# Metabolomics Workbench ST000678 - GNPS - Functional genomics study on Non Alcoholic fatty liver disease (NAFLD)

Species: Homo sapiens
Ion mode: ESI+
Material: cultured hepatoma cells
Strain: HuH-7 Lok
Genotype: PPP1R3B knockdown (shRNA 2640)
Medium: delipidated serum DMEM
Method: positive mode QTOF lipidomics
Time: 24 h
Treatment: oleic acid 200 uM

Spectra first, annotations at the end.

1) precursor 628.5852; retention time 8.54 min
	313.273 [136] C19H37O3+
	327.289 [307] C20H39O3+
	341.305 [284] C21H41O3+
	355.321 [143] C22H43O3+
	593.550 [1000] C38H73O4+ (H2O + NH3 lost)
	611.559 [66] C38H75O5+ (NH3 lost)
	628.591 [511] C38H78NO5+ precursor
2) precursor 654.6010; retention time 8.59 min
	313.273 [14]
	327.289 [127] C20H39O3+
	339.290 [346] C21H39O3+
	355.321 [351] C22H43O3+
	367.320 [136] C23H43O3+
	381.335 [16]
	395.353 [13]
	619.567 [1000] C40H75O4+ (H2O + NH3 lost)
	636.633 [20]
	637.572 [96] C40H77O5+ (NH3 lost)
	654.608 [759] C40H80NO5+ precursor
3) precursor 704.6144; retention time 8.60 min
	184.074 [41]
	205.196 [18]
	279.275 [17]
	317.282 [37] C22H37O+
	327.288 [72] C20H39O3+
	339.289 [26]
	341.305 [32] C21H41O3+
	353.308 [87] C25H39N+•
	355.326 [61]
	367.310 [23]
	367.330 [63]
	377.308 [41]
	381.321 [32]
	389.305 [58] C25H41O3+
	391.318 [50] C25H43O3+
	417.337 [18]
	431.354 [18]
	669.580 [650] C44H77O4+ (H2O + NH3 lost)
	686.646 [17]
	687.511 [18]
	687.590 [392] C44H79O5+ (NH3 lost)
	704.614 [1000] C44H82NO5+ precursor
4) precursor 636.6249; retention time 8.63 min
	250.252 [10]
	252.267 [23]
	264.268 [245] C18H34N+
	266.281 [12]
	278.282 [172]
	282.280 [32]
	296.295 [24]
	313.275 [10]
	588.600 [24]
	600.603 [101]
	601.515 [14]
	618.617 [1000] C41H80NO2+ (H2O lost)
	636.625 [390] C41H82NO3+ precursor
5) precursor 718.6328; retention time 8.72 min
	265.254 [15]
	313.272 [69] C19H37O3+
	317.285 [16]
	327.305 [27]
	337.274 [16]
	339.289 [557] C21H39O3+
	345.314 [113] C24H41O+
	365.305 [16]
	367.318 [58] C23H43O3+
	371.330 [17]
	391.320 [41] C25H43O3+
	393.336 [22]
	401.342 [30]
	419.352 [524] C27H47O3+
	421.364 [28]
	445.367 [55] C29H49O3+
	447.388 [21]
	577.518 [14]
	609.561 [22]
	683.596 [923] C45H79O4+ (H2O + NH3 lost)
	701.606 [782] C45H81O5+ (NH3 lost)
	718.634 [1000] C45H84NO5+ precursor
6) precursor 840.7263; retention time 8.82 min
	264.270 [109] C18H34N+
	292.300 [67] C20H38N+
	550.487 [20]
	642.654 [114] C44H84NO+
	644.672 [19]
	655.550 [42] C39H75O7+
	660.663 [438] C44H86NO2+
	678.677 [75] C44H88NO3+
	805.694 [22]
	805.727 [18]
	822.717 [1000] C50H96NO7+ (H2O lost)
	823.695 [25]
	837.996 [26]
7) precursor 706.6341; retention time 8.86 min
	184.072 [38]
	299.270 [25]
	313.287 [15]
	317.285 [23]
	325.270 [26]
	327.293 [44]
	331.302 [59]
	339.288 [46] C21H39O3+
	341.304 [247] C21H41O3+
	355.320 [88] C22H43O3+
	381.338 [21]
	387.321 [15]
	391.322 [68] C25H43O3+
	405.334 [252] C26H45O3+
	407.346 [42]
	419.356 [47]
	421.366 [44] C27H49O3+
	435.381 [27]
	580.357 [46]
	671.591 [1000]
	689.605 [389] C44H81O5+ (NH3 lost)
	689.711 [26]
8) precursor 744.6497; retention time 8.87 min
	197.080 [92] C10H13O4+
	265.251 [10]
	311.293 [24]
	313.277 [17]
	339.289 [313] C21H39O3+
	341.303 [11]
	353.320 [20]
	367.320 [18]
	371.328 [79]
	391.320 [14]
	393.339 [12]
	419.352 [13]
	421.363 [14]
	427.354 [14]
	445.367 [258] C29H49O3+
	471.382 [13]
	603.533 [223] C39H71O4+
	635.572 [12]
	658.656 [18]
	709.609 [561] C47H81O4+ (H2O + NH3 lost)
	727.620 [837] C47H83O5+ (NH3 lost)
	744.647 [1000] C47H86NO5+ precursor
9) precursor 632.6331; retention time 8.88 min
	252.268 [67] C17H34N+
	264.268 [504] C18H34N+
	282.279 [113] C18H36NO+
	292.301 [8]
	368.387 [24] C24H50NO+
	602.614 [52]
	614.622 [161] C42H80NO+ (H2O lost)
	630.612 [9]
	632.632 [1000] C42H82NO2+ precursor
10) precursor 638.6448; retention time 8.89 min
	252.272 [22]
	265.260 [8]
	266.282 [17]
	270.280 [42] C17H36NO+
	284.294 [22]
	288.288 [18]
	302.303 [7]
	313.267 [9]
	339.289 [285] C21H39O3+
	354.374 [15]
	367.318 [7]
	368.383 [23]
	382.402 [8]
	602.612 [17]
	602.636 [22]
	603.536 [323]
	620.631 [610] C41H82NO2+ (H2O lost)
	621.306 [8]
	621.531 [17]
	621.554 [15]
	636.628 [8]
	638.643 [1000] C41H84NO3+ precursor
11) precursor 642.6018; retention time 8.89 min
	285.244 [20]
	313.275 [78] C19H37O3+
	341.306 [132] C21H41O3+
	369.336 [84] C23H45O3+
	397.362 [12]
	607.563 [1000] C39H75O4+ (H2O + NH3 lost)
	625.575 [39]
	642.603 [219] C39H80NO5+ precursor
12) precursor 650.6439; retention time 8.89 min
	252.269 [115] C17H34N+
	264.268 [482] C18H34N+
	282.279 [184] C18H36NO+
	292.300 [14]
	368.389 [51] C24H50NO+
	602.623 [98] C41H80NO+ (CH4O2 lost)
	614.622 [353] C42H80NO+ (2 H2O lost)
	630.613 [25]
	632.632 [1000] C42H82NO2+ (H2O lost)
	650.642 [248] C42H84NO3+ precursor
13) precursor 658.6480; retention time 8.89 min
	252.268 [12] C17H34N+
	264.268 [140] C18H34N+
	280.299 [11] C19H38N+
	282.280 [22] C18H36NO+
	292.300 [151] C20H38N+
	310.311 [24] C20H40NO+
	374.379 [11] C26H48N+
	628.635 [23] C43H82NO+ (CH2O lost)
	640.635 [92] C44H82NO+ (H2O lost)
	656.555 [8]
	658.647 [1000] C44H84NO2+ precursor
14) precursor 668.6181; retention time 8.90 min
	285.244 [15]
	313.273 [60] C19H37O3+
	339.290 [304] C21H39O3+
	341.304 [44] C21H41O3+
	367.320 [48] C23H43O3+
	369.337 [331] C23H45O3+
	395.351 [61] C25H47O3+
	423.384 [18]
	633.581 [1000] C41H77O4+ (H2O + NH3 lost)
	651.591 [82] C41H79O5+ (NH3 lost)
	668.617 [309] C41H82NO5+ precursor
15) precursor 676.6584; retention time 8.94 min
	252.268 [17]
	264.267 [213] C18H34N+
	282.279 [29]
	290.284 [36]
	292.299 [107] C20H38N+
	310.311 [15]
	628.637 [21]
	640.635 [113] C44H82NO+ (2 H2O lost)
	658.648 [1000] C44H84NO2+ (H2O lost)
	676.659 [363] C44H86NO3+ precursor
16) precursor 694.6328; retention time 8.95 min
	311.258 [68] C19H35O3+
	313.274 [39]
	321.315 [11]
	339.289 [225] C21H39O3+
	341.305 [66] C21H41O3+
	367.320 [34]
	393.336 [61] C25H45O3+
	395.352 [252] C25H47O3+
	421.368 [41] C27H49O3+
	423.384 [101] C27H51O3+
	579.533 [32]
	659.596 [1000] C43H79O4+ (H2O + NH3 lost)
	677.607 [97] C43H81O5+ (NH3 lost)
	694.632 [250] C43H84NO5+ precursor
17) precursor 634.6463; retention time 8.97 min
	264.268 [12] C18H34N+
	265.270 [15]
	266.282 [105]
	268.299 [72] C18H38N+
	284.293 [16] C18H38NO+
	286.310 [16] C18H40NO+
	366.372 [6]
	368.387 [44] C24H50NO+
	616.636 [265] C42H82NO+ (H2O lost)
	617.423 [7]
	632.623 [6]
	634.646 [1000] C42H84NO2+ precursor
18) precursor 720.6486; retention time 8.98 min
	311.257 [47] C19H35O3+
	313.273 [23]
	339.289 [461] C21H39O3+
	347.329 [19]
	367.321 [11]
	421.367 [472] C27H49O3+
	423.382 [12]
	447.383 [23]
	449.397 [73] C29H53O3+
	685.611 [1000] C45H81O4+ (H2O + NH3 lost)
	703.622 [184] C45H83O5+ (NH3 lost)
	720.648 [491] C45H86NO5+ precursor
19) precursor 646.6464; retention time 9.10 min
	250.251 [6]
	252.266 [17]
	264.268 [185] C18H34N+
	266.285 [9] C18H36N+
	278.283 [101] C19H36N+
	282.279 [27] C18H36NO+
	292.298 [18] C20H38N+
	296.292 [15]
	616.643 [12] C42H82NO+ (CH2O lost)
	628.639 [74] C43H82NO+ (H2O lost)
	644.586 [7]
	646.648 [1000] C43H84NO2+ precursor
20) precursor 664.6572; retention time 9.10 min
	252.268 [21]
	264.267 [230] C18H34N+
	266.284 [10]
	278.284 [118] C19H36N+
	282.278 [36]
	292.299 [20]
	296.294 [18]
	341.304 [47] C21H41O3+
	496.269 [14]
	552.332 [17]
	608.389 [23]
	616.639 [29]
	628.635 [125] C43H82NO+ (2 H2O lost)
	629.544 [24]
	646.648 [1000] C43H84NO2+ (H2O lost)
	647.560 [13]
	664.658 [262] C43H86NO3+ precursor
21) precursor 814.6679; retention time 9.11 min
	184.073 [639] C5H15NO4P+
	197.081 [353] C10H13O4+
	341.310 [79]
	521.448 [98]
	522.462 [284] C29H65NO4P+
	523.462 [421]
	524.471 [378]
	525.475 [381]
	549.486 [86] C35H65O4+
	550.496 [114] C31H69NO4P+
	551.479 [94] C31H68O5P+
	551.502 [217] C35H67O4+
	553.521 [135] C35H69O4+
	629.549 [1000]
	745.492 [95]
	747.508 [208]
	763.528 [182]
	779.532 [76]
	779.714 [186]
	796.701 [175]
	797.662 [146]
	797.711 [197]
22) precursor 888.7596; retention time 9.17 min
	215.178 [16]
	233.188 [39]
	339.286 [51]
	547.469 [46] C35H63O4+
	565.481 [33]
	571.472 [167] C37H63O4+
	573.487 [72] C37H65O4+
	575.500 [104] C37H67O4+
	577.517 [39]
	589.482 [225] C37H65O5+
	591.497 [33]
	599.500 [36]
	601.517 [97] C39H69O4+
	603.535 [374] C39H71O4+
	604.534 [18]
	605.538 [26]
	617.512 [35]
	629.549 [16]
	835.714 [79] C55H95O5+ (2 H2O + NH3 lost)
	853.726 [1000] C55H97O6+ (H2O + NH3 lost)
	871.733 [54] C55H99O7+ (NH3 lost)
	888.761 [998] C55H102NO7+ precursor
23) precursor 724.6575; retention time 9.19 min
	121.102 [39] C9H13+
	135.117 [58] C10H15+
	147.117 [43] C11H15+
	149.132 [55] C11H17+
	161.132 [49] C12H17+
	163.148 [44] C12H19+
	175.148 [46] C13H19+
	177.163 [42] C13H21+
	189.163 [61] C14H21+
	203.179 [69] C15H23+
	215.179 [50] C16H23+
	217.195 [54] C16H25+
	257.227 [45] C19H29+
	269.226 [47] C20H29+
	271.242 [45] C20H31+
	283.242 [54] C21H31+
	285.259 [42] C21H33+
	407.368 [303] C30H47+
	425.378 [353] C30H49O+
	689.624 [105] C48H81O2+ (H2O + NH3 lost)
	707.631 [411] C48H83O3+ (NH3 lost)
	724.659 [1000] C48H86NO3+ precursor
24) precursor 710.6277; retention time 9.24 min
	265.251 [8]
	383.310 [27]
	409.330 [171] C25H45O4+
	411.346 [210] C25H47O4+
	423.361 [15]
	437.365 [133] C27H49O4+
	439.375 [32] C27H51O4+
	465.395 [31] C29H53O4+
	467.404 [22]
	493.415 [10]
	493.434 [14]
	495.427 [14]
	495.449 [31]
	521.458 [20] C33H61O4+
	523.470 [8] C33H63O4+
	549.494 [22]
	577.516 [84] C37H69O4+
	605.547 [198] C39H73O4+
	647.667 [12]
	692.692 [22]
	693.606 [9] C43H81O6+ (NH3 lost)
	710.627 [1000] C43H84NO6+ precursor
25) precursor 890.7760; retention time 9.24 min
	235.205 [11]
	339.288 [46] C21H39O3+
	499.451 [18]
	517.461 [10]
	547.470 [14]
	549.484 [31]
	573.486 [473] C37H65O4+
	575.501 [220] C37H67O4+
	577.512 [28]
	589.503 [16]
	591.496 [194] C37H67O5+
	599.497 [26]
	601.518 [188] C39H69O4+
	603.533 [375] C39H71O4+
	605.539 [10]
	619.526 [53] C39H71O5+
	757.652 [11]
	837.731 [118] C55H97O5+ (2 H2O + NH3 lost)
	855.739 [1000] C55H99O6+ (H2O + NH3 lost)
	872.766 [18]
	873.749 [68] C55H101O7+ (NH3 lost)
	890.774 [508] C55H104NO7+ precursor

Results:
1 (628.5852): Level 3: DG 35:0 | C38H74O5 | [M+NH4]+. Sum composition; the individual chains are not resolved.
2 (654.6010): Fragments are those of a diacylglycerol. Mass fits DG 37:1, C40H76O5, as [M+NH4]+.
3 (704.6144): Likely formula C44H78O5 ([M+NH4]+, ion C44H82NO5+). Likely class: Glycerolipids. (p = 0.94)
4 (636.6249): Likely formula C41H81NO3 ([M+H]+, ion C41H82NO3+). Likely class: Sphingolipids. (p = 0.99)
5 (718.6328): Head-group and chain ions give diacylglycerol: DG 18:1_24:3, C45H80O5, [M+NH4]+.
6 (840.7263): Likely formula C50H97NO8 ([M+H]+, ion C50H98NO8+). Likely class: Sphingolipids. (p = 0.99)
7 (706.6341): Fragments are those of a diacylglycerol. Mass fits DG 41:3, C44H80O5, as [M+NH4]+.
8 (744.6497): Lipid: DG 18:1_26:4 (C47H82O5, [M+NH4]+).
9 (632.6331): Ion formula C42H82NO2+; adduct and structure open. Likely class: Sphingolipids. (p = 1.00)
10 (638.6448): Likely formula C41H83NO3 ([M+H]+, ion C41H84NO3+). Likely class: Sphingolipids.
11 (642.6018): Best ion formula, uncertain: C39H80NO5+.
12 (650.6439): Lipid: Cer 18:1;O2/24:0 (C42H83NO3, [M+H]+). Double-bond positions are not determined.
13 (658.6480): Ion formula C44H84NO2+; adduct and structure open. Likely class: Sphingolipids. (p = 1.00)
14 (668.6181): Lipid: DG 18:1_20:0 (C41H78O5, [M+NH4]+).
15 (676.6584): Ion formula C44H86NO3+; adduct and structure open. Likely class: Sphingolipids.
16 (694.6328): Level 3: DG 40:2 | C43H80O5 | [M+NH4]+.
17 (634.6463): Ion formula C42H84NO2+; adduct and structure open. (p = 1.00).
Ranked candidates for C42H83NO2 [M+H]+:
  N-[(E,2S,3R)-3-hydroxyoctadec-4-en-2-yl]tetracosanamide, CCCCCCCCCCCCCC=CC(O)C(C)NC(=O)CCCCCCCCCCCCCCCCCCCCCCC: 30%
  other: 70%
18 (720.6486): Level 3: DG 18:1_24:2 | C45H82O5 | [M+NH4]+.
19 (646.6464): Ion formula C43H84NO2+; adduct and structure open. Likely class: Sphingolipids.
20 (664.6572): Likely formula C43H85NO3 ([M+H]+, ion C43H86NO3+). Likely class: Sphingolipids.
21 (814.6679): Precursor ion composition C47H93NO7P+; no structure assigned.
22 (888.7596): Likely formula C55H98O7 ([M+NH4]+, ion C55H102NO7+). Likely class: Glycerolipids.
23 (724.6575): Likely formula C48H82O3 ([M+NH4]+, ion C48H86NO3+). (p = 0.82)
24 (710.6277): Lipid: TG 40:1 (C43H80O6, [M+NH4]+).
25 (890.7760): Best ion formula, uncertain: C55H104NO7+.
